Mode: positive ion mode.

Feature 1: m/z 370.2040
93.037 (3) / 110.063 (3) / 121.031 (11) / 149.026 (100) / 150.030 (6) / 183.071 (4) / 209.067 (3) / 211.064 (8) / 212.076 (18) / 238.053 (25) / 239.057 (3) / 240.068 (14) C14H10NO3+ / 250.091 (3) / 268.104 (3)
Interpretation: The ion is C22H28NO4+. RT 7.3 min.

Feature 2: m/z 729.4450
169.049 (9) C6H10NaO4+ / 267.199 (23) / 268.204 (3) / 315.110 (62) C14H19O8+ / 316.111 (7) / 333.122 (12) / 413.254 (9) C20H38NaO7+ / 437.330 (100) C26H45O5+ / 438.331 (24) / 559.311 (11) C26H48NaO11+ / 560.325 (5) / 583.388 (33) / 584.389 (14) / 729.447 (58) C36H66NaO13+ precursor
Interpretation: Ion C36H66NaO13+, likely [M+Na]+ of C36H66O13; structure open. RT 8.7 min.
Chance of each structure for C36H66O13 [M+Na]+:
  CCCCCCCCCCCC(CC(=O)OC(CCCCCCC)CC(=O)O)OC1OC(C)C(O)C(O)C1OC1OC(C)C(O)C(O)C1O (in silico) (0.19)
  other (0.81)

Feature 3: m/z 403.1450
135.083 (17) / 183.035 (16) C6H7N4OS+ / 211.028 (17) C10H7F2NS+• / 266.104 (7) / 301.076 (17) C17H13F2NS+• / 313.075 (10) / 327.086 (19) C17H14FN3OS+• / 329.074 (11) / 330.076 (11) C16H12F2N4S+• / 345.111 (10) C18H17F2N3S+• / 355.086 (10) / 371.258 (14) / 373.095 (100) C18H15F2N4OS+ loss of C2H6 / 374.090 (7)
Interpretation: Level 4: C20H20F2N4OS | [M+H]+. RT 2.6 min.

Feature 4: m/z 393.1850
77.042 (4) / 79.056 (10) / 97.079 (26) / 103.057 (47) C5H8FO+ / 107.052 (17) C4H8FO2+ / 109.077 (6) / 110.086 (6) / 131.051 (8) C6H8FO2+ / 153.070 (9) / 199.127 (7) / 245.131 (100) / 246.138 (7) / 302.127 (5) / 393.187 (45) C20H26FN2O5+ precursor
Interpretation: Best formula C20H25FN2O5 as [M+H]+; not identified further. RT 1.7 min.

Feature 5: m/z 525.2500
79.058 (4) / 91.057 (7) / 105.069 (5) / 117.073 (7) / 128.064 (5) / 129.074 (4) / 143.091 (5) / 201.143 (15) / 241.095 (5) C8H17O8+ / 241.138 (5) / 260.091 (4) / 363.200 (6) / 407.222 (100) C24H32NaO4+ / 408.226 (27)
Interpretation: The ion is C28H38NaO8+. RT 2.6 min.

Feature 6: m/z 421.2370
120.972 (2) / 141.094 (7) / 146.985 (100) C4H4O4P+ / 147.995 (2) / 162.955 (1) / 170.999 (2) / 203.046 (12) C6H13NaO4P+ / 221.059 (43) / 222.056 (2) / 241.177 (2) / 281.065 (2) / 321.147 (51) C12H27NaO6P+ / 322.153 (2) / 421.235 (26) C18H39NaO7P+ precursor
Interpretation: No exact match. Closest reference: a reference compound, CCCCOCCOP(=O)(OCCOCCCC)OCCOCCC(C)O ([M+Na]+ 437.2275), shifted by -15.9949 (-O). So [M+Na]+ of C18H39O7P. Treat the relationship as a lead only. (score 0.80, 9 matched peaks). RT 5.9 min.

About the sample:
Organism or sample type: Bacillus velezensis and Burkholderia glumae
Mass spectrometer: Xevo G2 Q-Tof
Preparation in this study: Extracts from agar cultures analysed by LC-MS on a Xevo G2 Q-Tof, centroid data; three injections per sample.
Treatment: co-culture with B. glumae
Setting: co-culture zone, pathogen side
Data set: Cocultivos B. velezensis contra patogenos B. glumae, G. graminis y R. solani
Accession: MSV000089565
